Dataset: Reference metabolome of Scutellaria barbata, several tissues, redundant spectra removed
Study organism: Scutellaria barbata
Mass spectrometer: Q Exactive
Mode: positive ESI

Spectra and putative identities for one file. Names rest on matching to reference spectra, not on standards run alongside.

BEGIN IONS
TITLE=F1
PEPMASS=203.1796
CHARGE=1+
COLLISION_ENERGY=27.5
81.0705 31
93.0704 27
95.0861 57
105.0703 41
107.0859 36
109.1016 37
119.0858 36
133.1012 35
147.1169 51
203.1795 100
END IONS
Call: The ion is C15H23+. Estimated probability 1.00.
Peak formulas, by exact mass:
- 203.1795 C15H23+ precursor
- 147.1169 C11H15+ (loss of C4H8)
- 133.1012 C10H13+ (loss of C5H10)
- 119.0858 C9H11+ (loss of C6H12)
- 109.1016 C8H13+ (loss of C7H10)
- 107.0859 C8H11+ (loss of C7H12)
- 105.0703 C8H9+ (loss of C7H14)
- 95.0861 C7H11+
- 93.0704 C7H9+
- 81.0705 C6H9+

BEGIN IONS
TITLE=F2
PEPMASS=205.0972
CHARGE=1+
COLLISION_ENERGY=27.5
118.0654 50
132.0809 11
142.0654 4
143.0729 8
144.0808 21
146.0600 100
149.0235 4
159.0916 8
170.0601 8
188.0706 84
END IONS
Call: Putatively Tryptophan (C11H12N2O2, [M+H]+): OC(=O)C(N)Cc1c[nH]c2ccccc12.
Peak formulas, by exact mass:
- 188.0706 C11H10NO2+ (loss of NH3)
- 170.0601 C11H8NO+ (loss of H2O + NH3)
- 159.0916 C10H11N2+ tryptophan immonium
- 146.0600 C9H8NO+ (loss of C2H5NO)
- 144.0808 C10H10N+ (loss of CH3NO2)
- 142.0654 C10H8N+ (loss of CH5NO2)
- 132.0809 C9H10N+ (piece *Cc1c[nH]c2ccccc12)
- 118.0654 C8H8N+ (piece *c1c[nH]c2ccccc12)

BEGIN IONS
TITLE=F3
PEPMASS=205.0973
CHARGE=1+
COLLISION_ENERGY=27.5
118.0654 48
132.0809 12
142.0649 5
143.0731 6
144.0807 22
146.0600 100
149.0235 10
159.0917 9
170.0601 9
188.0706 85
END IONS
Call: [M+H]+ of Tryptophan (C11H12N2O2); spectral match. NC(Cc1c[nH]c2ccccc12)C(=O)O.
Peak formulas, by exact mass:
- 188.0706 C11H10NO2+ (loss of NH3)
- 170.0601 C11H8NO+ (loss of H2O + NH3)
- 159.0917 C10H11N2+ tryptophan immonium
- 146.0600 C9H8NO+ (loss of C2H5NO)
- 144.0807 C10H10N+ (loss of CH3NO2)
- 142.0649 C10H8N+ (loss of CH5NO2)
- 132.0809 C9H10N+ (piece *Cc1c[nH]c2ccccc12)
- 118.0654 C8H8N+ (piece *c1c[nH]c2ccccc12)

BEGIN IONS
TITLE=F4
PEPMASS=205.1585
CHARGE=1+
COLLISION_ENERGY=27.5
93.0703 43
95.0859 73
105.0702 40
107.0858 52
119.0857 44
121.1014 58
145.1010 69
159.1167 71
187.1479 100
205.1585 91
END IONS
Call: The ion is C14H21O+. Estimated probability 1.00.
Peak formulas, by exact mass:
- 205.1585 C14H21O+ precursor
- 187.1479 C14H19+ (loss of H2O)
- 159.1167 C12H15+ (loss of C2H6O)
- 145.1010 C11H13+ (loss of C3H8O)
- 121.1014 C9H13+ (loss of C5H8O)
- 119.0857 C9H11+ (loss of C5H10O)
- 107.0858 C8H11+ (loss of C6H10O)
- 105.0702 C8H9+
- 95.0859 C7H11+
- 93.0703 C7H9+

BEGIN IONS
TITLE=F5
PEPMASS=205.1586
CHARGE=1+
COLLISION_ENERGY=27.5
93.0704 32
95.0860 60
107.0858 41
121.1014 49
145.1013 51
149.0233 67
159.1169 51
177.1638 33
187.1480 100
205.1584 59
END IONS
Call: The ion is C14H21O+. Estimated probability 1.00.
Peak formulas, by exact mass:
- 205.1584 C14H21O+ precursor
- 187.1480 C14H19+ (loss of H2O)
- 177.1638 C13H21+ (loss of CO)
- 159.1169 C12H15+ (loss of C2H6O)
- 145.1013 C11H13+ (loss of C3H8O)
- 121.1014 C9H13+ (loss of C5H8O)
- 107.0858 C8H11+ (loss of C6H10O)
- 95.0860 C7H11+
- 93.0704 C7H9+

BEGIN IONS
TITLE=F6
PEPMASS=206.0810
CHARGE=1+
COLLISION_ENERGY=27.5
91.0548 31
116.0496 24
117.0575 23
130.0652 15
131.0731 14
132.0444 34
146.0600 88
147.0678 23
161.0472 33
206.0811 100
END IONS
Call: The ion is C11H12NO3+. Estimated probability 1.00.
Peak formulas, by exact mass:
- 206.0811 C11H12NO3+ precursor
- 161.0472 C9H7NO2+•
- 147.0678 C9H9NO+•
- 146.0600 C9H8NO+ (loss of C2H4O2)
- 132.0444 C8H6NO+ (loss of C3H6O2)
- 131.0731 C9H9N+•
- 130.0652 C9H8N+ (loss of C2H4O3)
- 117.0575 C8H7N+•
- 116.0496 C8H6N+ (loss of C3H6O3)
- 91.0548 C7H7+

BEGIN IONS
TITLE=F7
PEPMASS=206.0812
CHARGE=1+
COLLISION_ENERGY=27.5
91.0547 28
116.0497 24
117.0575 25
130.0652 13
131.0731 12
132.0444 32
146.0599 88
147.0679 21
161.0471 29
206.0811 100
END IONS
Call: The ion is C11H12NO3+. Estimated probability 1.00.
Peak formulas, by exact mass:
- 206.0811 C11H12NO3+ precursor
- 161.0471 C9H7NO2+•
- 147.0679 C9H9NO+•
- 146.0599 C9H8NO+ (loss of C2H4O2)
- 132.0444 C8H6NO+ (loss of C3H6O2)
- 131.0731 C9H9N+•
- 130.0652 C9H8N+ (loss of C2H4O3)
- 117.0575 C8H7N+•
- 116.0497 C8H6N+ (loss of C3H6O3)
- 91.0547 C7H7+

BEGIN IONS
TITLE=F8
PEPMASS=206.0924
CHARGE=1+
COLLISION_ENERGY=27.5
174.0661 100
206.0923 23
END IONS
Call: C10H12N3O2+; most likely C10H11N3O2 as [M+H]+. No structure assigned. Estimated probability 1.00.
Peak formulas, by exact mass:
- 206.0923 C10H12N3O2+ precursor
- 174.0661 C9H8N3O+ (loss of CH4O)
Candidates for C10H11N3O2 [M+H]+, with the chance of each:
- 0.48 methyl N-(1-methylbenzimidazol-2-yl)carbamate, COC(=O)Nc1nc2ccccc2n1C
- 0.04 methyl N-(4-methyl-1H-benzimidazol-2-yl)carbamate, COC(=O)Nc1nc2c(C)cccc2[nH]1
- 0.48 something else

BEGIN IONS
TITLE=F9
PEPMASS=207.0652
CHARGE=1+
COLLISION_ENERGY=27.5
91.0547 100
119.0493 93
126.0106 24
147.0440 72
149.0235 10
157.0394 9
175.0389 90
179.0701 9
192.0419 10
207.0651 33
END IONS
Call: Putatively Sinapic acid (C11H12O5, [M+H-H2O]+): O=C(O)C=Cc1cc(OC)c(O)c(OC)c1.
Peak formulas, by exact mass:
- 207.0651 C11H11O4+ precursor
- 192.0419 C10H8O4+•
- 179.0701 C10H11O3+ (loss of CO)
- 175.0389 C10H7O3+ (loss of CH4O)
- 149.0235 C8H5O3+ (loss of C3H6O)
- 147.0440 C9H7O2+ coumaroyl acylium
- 119.0493 C8H7O+ (loss of C3H4O3)
- 91.0547 C7H7+ benzyl/tropylium

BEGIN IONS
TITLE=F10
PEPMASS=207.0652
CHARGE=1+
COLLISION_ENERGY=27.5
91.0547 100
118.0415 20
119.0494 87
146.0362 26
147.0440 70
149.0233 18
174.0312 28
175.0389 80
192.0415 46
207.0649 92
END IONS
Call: Sinapic acid, C11H12O5, [M+H-H2O]+, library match (level 2). SMILES COc1cc(C=CC(=O)O)cc(OC)c1O.
Peak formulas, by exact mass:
- 207.0649 C11H11O4+ precursor
- 192.0415 C10H8O4+•
- 175.0389 C10H7O3+ (loss of CH4O)
- 174.0312 C10H6O3+•
- 149.0233 C8H5O3+ (loss of C3H6O)
- 147.0440 C9H7O2+ coumaroyl acylium
- 146.0362 C9H6O2+•
- 119.0494 C8H7O+ (loss of C3H4O3)
- 118.0415 C8H6O+•
- 91.0547 C7H7+ benzyl/tropylium

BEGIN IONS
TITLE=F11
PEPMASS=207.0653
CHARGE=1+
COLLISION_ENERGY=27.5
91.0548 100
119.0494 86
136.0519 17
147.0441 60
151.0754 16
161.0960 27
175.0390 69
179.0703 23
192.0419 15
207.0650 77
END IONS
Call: The ion is C11H11O4+. Estimated probability 1.00.
Peak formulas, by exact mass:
- 207.0650 C11H11O4+ precursor
- 192.0419 C10H8O4+•
- 179.0703 C10H11O3+ (loss of CO)
- 175.0390 C10H7O3+ (loss of CH4O)
- 151.0754 C9H11O2+ (loss of C2O2)
- 147.0441 C9H7O2+ (loss of C2H4O2)
- 136.0519 C8H8O2+•
- 119.0494 C8H7O+ (loss of C3H4O3)
- 91.0548 C7H7+

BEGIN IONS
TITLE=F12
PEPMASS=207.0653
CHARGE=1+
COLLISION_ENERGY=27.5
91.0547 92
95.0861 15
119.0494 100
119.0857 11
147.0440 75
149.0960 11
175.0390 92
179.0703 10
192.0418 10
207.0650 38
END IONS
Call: The ion is C11H11O4+. Estimated probability 1.00.
Peak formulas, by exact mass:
- 207.0650 C11H11O4+ precursor
- 179.0703 C10H11O3+ (loss of CO)
- 175.0390 C10H7O3+ (loss of CH4O)
- 147.0440 C9H7O2+ (loss of C2H4O2)
- 119.0857 C9H11+ (loss of C2O4)
- 119.0494 C8H7O+ (loss of C3H4O3)
- 91.0547 C7H7+

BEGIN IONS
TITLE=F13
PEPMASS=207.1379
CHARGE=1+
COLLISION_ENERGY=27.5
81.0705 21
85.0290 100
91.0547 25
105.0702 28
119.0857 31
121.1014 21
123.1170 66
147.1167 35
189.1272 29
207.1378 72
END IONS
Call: The ion is C13H19O2+. Estimated probability 1.00.
Peak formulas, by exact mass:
- 207.1378 C13H19O2+ precursor
- 189.1272 C13H17O+ (loss of H2O)
- 147.1167 C11H15+ (loss of C2H4O2)
- 123.1170 C9H15+ (loss of C4H4O2)
- 121.1014 C9H13+ (loss of C4H6O2)
- 119.0857 C9H11+ (loss of C4H8O2)
- 105.0702 C8H9+
- 91.0547 C7H7+
- 85.0290 C4H5O2+
- 81.0705 C6H9+

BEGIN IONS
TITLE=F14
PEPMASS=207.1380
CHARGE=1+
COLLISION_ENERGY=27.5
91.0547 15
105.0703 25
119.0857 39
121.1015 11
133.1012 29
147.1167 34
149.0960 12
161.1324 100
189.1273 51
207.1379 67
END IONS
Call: The ion is C13H19O2+. Estimated probability 1.00.
Peak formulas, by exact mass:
- 207.1379 C13H19O2+ precursor
- 189.1273 C13H17O+ (loss of H2O)
- 161.1324 C12H17+ (loss of CH2O2)
- 149.0960 C10H13O+ (loss of C3H6O)
- 147.1167 C11H15+ (loss of C2H4O2)
- 133.1012 C10H13+ (loss of C3H6O2)
- 121.1015 C9H13+ (loss of C4H6O2)
- 119.0857 C9H11+ (loss of C4H8O2)
- 105.0703 C8H9+
- 91.0547 C7H7+

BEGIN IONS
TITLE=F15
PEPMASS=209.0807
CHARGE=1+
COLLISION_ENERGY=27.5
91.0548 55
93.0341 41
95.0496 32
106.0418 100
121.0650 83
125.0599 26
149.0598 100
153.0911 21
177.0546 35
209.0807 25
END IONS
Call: The ion is C11H13O4+. Estimated probability 1.00.
Peak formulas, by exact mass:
- 209.0807 C11H13O4+ precursor
- 177.0546 C10H9O3+ (loss of CH4O)
- 153.0911 C9H13O2+ (loss of C2O2)
- 149.0598 C9H9O2+ (loss of C2H4O2)
- 125.0599 C7H9O2+ (loss of C4H4O2)
- 121.0650 C8H9O+ (loss of C3H4O3)
- 106.0418 C7H6O+•
- 95.0496 C6H7O+
- 93.0341 C6H5O+
- 91.0548 C7H7+

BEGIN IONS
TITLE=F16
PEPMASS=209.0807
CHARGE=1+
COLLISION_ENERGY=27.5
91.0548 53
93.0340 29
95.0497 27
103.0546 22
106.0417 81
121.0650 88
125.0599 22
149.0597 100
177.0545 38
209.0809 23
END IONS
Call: The ion is C11H13O4+. Estimated probability 1.00.
Peak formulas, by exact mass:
- 209.0809 C11H13O4+ precursor
- 177.0545 C10H9O3+ (loss of CH4O)
- 149.0597 C9H9O2+ (loss of C2H4O2)
- 125.0599 C7H9O2+ (loss of C4H4O2)
- 121.0650 C8H9O+ (loss of C3H4O3)
- 106.0417 C7H6O+•
- 103.0546 C8H7+
- 95.0497 C6H7O+
- 93.0340 C6H5O+
- 91.0548 C7H7+

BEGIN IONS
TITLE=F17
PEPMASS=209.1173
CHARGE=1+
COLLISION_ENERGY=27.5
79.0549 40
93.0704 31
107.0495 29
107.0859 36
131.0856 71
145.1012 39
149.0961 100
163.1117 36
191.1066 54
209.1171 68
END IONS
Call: The ion is C12H17O3+. Estimated probability 1.00.
Peak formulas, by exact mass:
- 209.1171 C12H17O3+ precursor
- 191.1066 C12H15O2+ (loss of H2O)
- 163.1117 C11H15O+ (loss of CH2O2)
- 149.0961 C10H13O+ (loss of C2H4O2)
- 145.1012 C11H13+ (loss of CH2O2 + H2O)
- 131.0856 C10H11+ (loss of C2H6O3)
- 107.0859 C8H11+
- 107.0495 C7H7O+
- 93.0704 C7H9+
- 79.0549 C6H7+

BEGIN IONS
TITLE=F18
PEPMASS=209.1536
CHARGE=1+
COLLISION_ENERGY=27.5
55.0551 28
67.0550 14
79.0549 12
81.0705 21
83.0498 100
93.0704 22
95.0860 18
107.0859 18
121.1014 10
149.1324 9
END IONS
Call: The ion is C13H21O2+. Estimated probability 1.00.
Peak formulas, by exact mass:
- 149.1324 C11H17+ (loss of C2H4O2)
- 121.1014 C9H13+ (loss of C4H8O2)
- 107.0859 C8H11+
- 95.0860 C7H11+
- 93.0704 C7H9+
- 83.0498 C5H7O+
- 81.0705 C6H9+
- 79.0549 C6H7+
- 67.0550 C5H7+
- 55.0551 C4H7+

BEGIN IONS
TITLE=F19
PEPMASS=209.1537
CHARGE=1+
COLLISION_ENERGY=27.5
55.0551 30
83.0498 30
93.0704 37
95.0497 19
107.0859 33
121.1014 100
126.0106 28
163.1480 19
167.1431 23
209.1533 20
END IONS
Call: The ion is C13H21O2+. Estimated probability 1.00.
Peak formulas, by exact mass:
- 209.1533 C13H21O2+ precursor
- 167.1431 C11H19O+ (loss of C2H2O)
- 163.1480 C12H19+ (loss of CH2O2)
- 121.1014 C9H13+ (loss of C4H8O2)
- 107.0859 C8H11+
- 95.0497 C6H7O+
- 93.0704 C7H9+
- 83.0498 C5H7O+
- 55.0551 C4H7+

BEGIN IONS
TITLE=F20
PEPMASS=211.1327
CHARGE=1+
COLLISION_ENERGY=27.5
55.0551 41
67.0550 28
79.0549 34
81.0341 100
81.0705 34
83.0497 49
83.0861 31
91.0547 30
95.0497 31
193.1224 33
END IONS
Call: The ion is C12H19O3+. Estimated probability 1.00.
Peak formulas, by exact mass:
- 193.1224 C12H17O2+ (loss of H2O)
- 95.0497 C6H7O+
- 91.0547 C7H7+
- 83.0861 C6H11+
- 83.0497 C5H7O+
- 81.0705 C6H9+
- 81.0341 C5H5O+
- 79.0549 C6H7+
- 67.0550 C5H7+
- 55.0551 C4H7+
Candidates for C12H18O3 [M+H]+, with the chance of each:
- 0.47 2-furan-octanoic acid, O=C(O)CCCCCCCc1ccco1
- 0.53 something else
